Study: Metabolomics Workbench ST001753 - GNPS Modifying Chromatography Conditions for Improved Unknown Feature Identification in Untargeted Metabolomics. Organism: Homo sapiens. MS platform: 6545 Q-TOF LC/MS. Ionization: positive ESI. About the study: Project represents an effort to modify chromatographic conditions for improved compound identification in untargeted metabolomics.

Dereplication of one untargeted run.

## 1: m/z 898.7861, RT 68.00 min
strong (>30%): 898.784 [precursor] 881.757 [C57H101O6+ (loss of NH3)] 603.532 [C39H71O4+] 601.517 [C39H69O4+] 599.502 [C39H67O4+]
medium (5-30%): 882.757 [C56H100NO6+ (loss of CH4)] 625.517 [C41H69O4+] 600.505 575.501 [C37H67O4+] 261.220 [C18H29O+]
Result: triacylglycerol; TG 54:5; C57H100O6; [M+NH4]+.

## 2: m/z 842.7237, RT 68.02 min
strong (>30%): 842.721 [precursor] 597.487 [C39H65O4+] 547.469 [C35H63O4+] 545.457 [C35H61O4+]
medium (5-30%): 825.695 [C53H93O6+ (loss of NH3)] 571.468 [C37H63O4+] 548.473 546.459 261.217 243.209 [C18H27+]
Result: Lipid: TG 50:5 (C53H92O6, [M+NH4]+).

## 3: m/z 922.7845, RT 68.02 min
strong (>30%): 922.778 [precursor] 575.501 [C37H67O4+]
medium (5-30%): 905.755 [C59H101O6+ (loss of NH3)] 854.730 [C55H98O6+•] 625.519 [C41H69O4+] 603.532 [C39H71O4+] 601.520 [C39H69O4+] 313.252 [C22H33O+] 295.238 285.219
Result: [M+NH4]+ of TG 56:7, C59H100O6 (rule-based lipid annotation).

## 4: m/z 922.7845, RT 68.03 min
strong (>30%): 922.781 [precursor] 575.502 [C37H67O4+]
medium (5-30%): 905.760 [C59H101O6+ (loss of NH3)] 854.724 [C54H96NO6+ (loss of C5H8)] 649.515 [C43H69O4+] 625.521 603.533 [C39H71O4+] 576.501 295.241 [C22H31+] 203.178
Result: triacylglycerol; TG 56:7; C59H100O6; [M+NH4]+.

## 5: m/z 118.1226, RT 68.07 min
strong (>30%): 118.122 [precursor] 100.111 [C6H14N+ (loss of H2O)] 72.081 [C4H10N+ (loss of C2H6O)] 58.065 [C3H8N+ (loss of C3H8O)] 45.034 [C2H5O+ (loss of C4H11N)] 44.050 [C2H6N+ (loss of C4H10O)]
medium (5-30%): 74.097 [C4H12N+ (loss of C2H4O)] 67.935 59.073 46.065 [C2H8N+ (loss of C4H8O)]
Result: [M+H]+, C6H15NO, CCN(CC)CCO, N,N-Diethylethanolamine [level 2]. (Organic nitrogen compounds / Organonitrogen compounds)
